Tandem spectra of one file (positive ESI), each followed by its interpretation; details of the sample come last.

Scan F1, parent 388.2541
89.060|0.12[C4H9O2+ (piece *CCOCCO)] 133.085|0.16[C6H13O3+ (piece *CCOCCOCCO)] 177.111|0.09 207.989|0.03 221.138|0.03 265.170|0.03 283.174|0.03 327.202|0.02
371.228|1.00[C16H35O9+ (NH3 lost)] 388.255|0.83[precursor]
ID: C16H34O9, seen as [M+NH4]+; assigned to Octaethylene glycol, OCCOCCOCCOCCOCCOCCOCCOCCO. Class: Organooxygen compounds. RT 21 s.
Candidates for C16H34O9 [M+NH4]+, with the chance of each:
  Octaethylene glycol, OCCOCCOCCOCCOCCOCCOCCOCCO: 90%
  something else: 10%

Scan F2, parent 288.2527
57.069|0.02 70.068|0.04 88.076|0.13[C4H10NO+] 95.086|0.03[C7H11+] 106.087|0.25[C4H12NO2+] 135.117|0.02[C10H15+] 153.130|0.02 191.186|0.03
217.196|0.02[C16H25+ (H9NO3 lost)] 227.200|0.24[C14H27O2+ (C2H7NO lost)] 253.143|0.03 253.216|0.14[C16H29O2+ (H2O + NH3 lost)] 270.244|0.06[C16H32NO2+ (H2O lost)] 271.179|0.03 271.207|0.02 271.230|0.02
271.252|0.06 288.253|1.00[precursor]
ID: Ion formula C16H34NO3+; adduct and structure open. Class: Fatty Acyls. RT 57 s.

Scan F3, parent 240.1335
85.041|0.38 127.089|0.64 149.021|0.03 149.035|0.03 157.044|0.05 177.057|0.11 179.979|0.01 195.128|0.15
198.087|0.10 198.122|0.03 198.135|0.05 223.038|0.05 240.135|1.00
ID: Not annotated. RT 67 s.

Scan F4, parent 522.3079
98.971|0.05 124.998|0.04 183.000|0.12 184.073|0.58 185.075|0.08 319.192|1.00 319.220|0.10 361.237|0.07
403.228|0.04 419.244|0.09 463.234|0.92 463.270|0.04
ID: Not annotated. RT 71 s.

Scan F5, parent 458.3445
87.045|0.01 88.114|0.02 121.064|0.06[C8H9O+] 133.087|0.06 165.091|0.10[C10H13O2+] 177.116|0.02 209.118|0.01 247.205|0.10[C17H27O+]
291.226|0.04 291.239|0.05 315.180|0.40[C16H27O6+] 315.212|0.03 400.345|0.07 441.319|0.57[C25H45O6+ (NH3 lost)] 441.349|0.04 458.346|1.00[precursor]
ID: Likely formula C25H44O6 ([M+NH4]+, ion C25H48NO6+). Class: Benzene and substituted derivatives. RT 91 s.
Candidates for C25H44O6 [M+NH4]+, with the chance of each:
  CCCCCCC(C)(C)c1ccc(OCCOCCOCCOCCOCCO)cc1: 50%
  CCCCCCCCCc1ccc(OCCOCCOCCOCCOCCO)cc1: 6%
  CCC(C)CCC(CC)c1ccc(OCCOCCOCCOCCOCCO)cc1: 4%
  CCCCCC(C)(CC)c1ccc(OCCOCCOCCOCCOCCO)cc1: 4%
  something else: 36%

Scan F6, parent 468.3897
89.061|0.07 133.088|0.09 169.192|0.01 177.112|0.03 195.121|0.01 221.137|0.02 257.251|0.02 283.175|0.28[C12H27O7+]
283.199|0.02 424.329|0.02 424.350|0.02 451.363|0.47[C24H51O7+ (NH3 lost)] 468.389|1.00[precursor]
ID: Likely formula C24H50O7 ([M+NH4]+, ion C24H54NO7+). Class: Organooxygen compounds. RT 103 s.
Candidates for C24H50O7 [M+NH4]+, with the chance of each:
  Hexaethylene glycol monododecyl ether, CCCCCCCCCCCCOCCOCCOCCOCCOCCOCCO: 45%
  CCCCCCCCCCC(C)OCCOCCOCCOCCOCCOCCO (in silico): 4%
  CCCCCCCC(CCCC)OCCOCCOCCOCCOCCOCCO: 3%
  something else: 48%

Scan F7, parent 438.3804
57.072|0.04 71.088|0.05 89.060|0.06 133.084|0.14 177.116|0.05 239.147|0.30[C10H23O6+] 271.256|0.04 295.197|0.09
296.199|0.11 318.212|0.06 377.195|0.22 377.322|0.03 378.201|0.73 378.271|0.04 396.212|0.03 403.323|0.04
421.353|1.00[C23H49O6+ (NH3 lost)] 438.377|0.88[precursor]
ID: Likely formula C23H48O6 ([M+NH4]+, ion C23H52NO6+). Class: Organooxygen compounds. RT 132 s.
Candidates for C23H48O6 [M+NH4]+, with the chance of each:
  2-[2-[2-[2-(2-tridecoxyethoxy)ethoxy]ethoxy]ethoxy]ethanol, CCCCCCCCCCCCCOCCOCCOCCOCCOCCO: 40%
  something else: 60%

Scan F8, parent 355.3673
69.071|0.03 83.086|0.03 97.102|0.03 121.101|0.02 135.117|0.03 149.132|0.02 303.304|0.11 321.316|0.19
338.342|1.00[C22H44NO+ (NH3 lost)] 355.368|0.03[precursor]
ID: Tentative composition C22H47N2O+. RT 269 s.

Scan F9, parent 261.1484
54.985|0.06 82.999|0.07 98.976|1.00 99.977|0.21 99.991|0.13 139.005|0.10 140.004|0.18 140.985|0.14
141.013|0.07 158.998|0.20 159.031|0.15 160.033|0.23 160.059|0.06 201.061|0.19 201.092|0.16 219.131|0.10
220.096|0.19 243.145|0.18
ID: No confident match or formula. RT 309 s.

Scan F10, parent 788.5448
599.501|1.00[C39H67O4+] 753.509|0.02 771.510|0.10 771.547|0.02 788.542|0.42[precursor]
ID: Lipid: PG 36:4 (C42H75O10P, [M+NH4]+). Sum composition; the individual chains are not resolved. RT 310 s.

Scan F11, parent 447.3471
57.074|0.09 71.088|0.09 85.103|0.09 121.031|0.04 141.163|0.13[C10H21+] 149.022|0.78[C8H5O3+] 167.038|0.12 280.993|0.03
289.174|0.08 307.193|0.08 327.009|0.04 343.018|0.03 348.327|0.08 387.020|0.05 387.105|0.03 405.342|0.06
429.416|0.08 447.348|1.00[precursor]
ID: Likely formula C28H46O4 ([M+H]+, ion C28H47O4+). Class: Benzene and substituted derivatives. RT 319 s.

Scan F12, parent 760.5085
575.246|0.02 575.503|1.00[C37H67O4+] 760.503|0.36[precursor]
ID: Fragments are those of a phosphatidylserine. Mass fits PS 34:2, C40H74NO10P, as [M+H]+. Sum composition; the individual chains are not resolved. RT 322 s.

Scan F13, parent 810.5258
339.290|0.05[C21H39O3+] 625.516|0.89 693.444|0.04 752.515|0.15 807.932|0.02 810.516|1.00
ID: phosphatidylserine; PS 38:5; C44H76NO10P; [M+H]+. RT 331 s.

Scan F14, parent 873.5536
327.289|0.07[C20H39O3+] 569.322|0.03 613.518|1.00[C40H69O4+] 813.497|0.15 873.547|0.50[precursor]
ID: Likely formula C46H81O13P ([M+H]+, ion C46H82O13P+). Class: Glycerophospholipids. RT 338 s.

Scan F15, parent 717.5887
184.073|0.44[C5H15NO4P+] 699.578|0.11[C40H80N2O5P+ (H2O lost)] 717.589|1.00[precursor]
ID: Fragments are those of a sphingomyelin. Mass fits SM 35:1;O2, C40H81N2O6P, as [M+H]+. RT 341 s.

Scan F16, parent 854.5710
476.316|0.02 577.514|1.00 600.290|0.04 626.518|0.02 794.503|0.05 837.545|0.12[C43H82O13P+ (NH3 lost)]
ID: phosphatidylinositol; PI 34:1; C43H81O13P; [M+NH4]+. RT 343 s.

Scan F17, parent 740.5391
184.071|0.07 551.504|1.00[C35H67O4+] 599.493|0.13 599.533|0.02 625.514|0.03 666.470|0.03 703.572|0.05 723.514|0.09[C38H76O10P+ (NH3 lost)]
725.570|0.12 740.536|0.74[precursor]
ID: PG 32:0, C38H75O10P, [M+NH4]+; phosphatidylglycerol (or its isomer BMP) by its class-specific fragments. Only the total of carbons and double bonds is known. RT 347 s.

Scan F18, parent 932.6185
623.510|0.02 655.563|1.00[C43H75O4+] 790.591|0.04 915.546|0.02 915.600|0.12[C49H88O13P+ (NH3 lost)] 932.626|0.29[precursor]
ID: PI 40:4, C49H87O13P, [M+NH4]+; phosphatidylinositol by its class-specific fragments. Sum composition; the individual chains are not resolved. RT 382 s.

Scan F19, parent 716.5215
184.072|0.13[C5H15NO4P+] 575.502|1.00[C37H67O4+]
ID: Ion formula C39H75NO8P+; adduct and structure open. Class: Glycerophospholipids. RT 383 s.

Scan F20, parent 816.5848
184.072|0.12[C5H15NO4P+] 550.325|0.01 631.566|0.19[C41H75O4+] 675.531|0.01 756.554|0.01 758.563|0.01 816.585|1.00[precursor]
ID: [M+H]+ of PC O-40:8, C48H82NO7P (rule-based lipid annotation). RT 389 s.

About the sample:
Organism: Homo sapiens
Study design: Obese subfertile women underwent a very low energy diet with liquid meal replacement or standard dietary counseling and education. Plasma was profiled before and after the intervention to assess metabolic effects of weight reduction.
Material: plasma
Study: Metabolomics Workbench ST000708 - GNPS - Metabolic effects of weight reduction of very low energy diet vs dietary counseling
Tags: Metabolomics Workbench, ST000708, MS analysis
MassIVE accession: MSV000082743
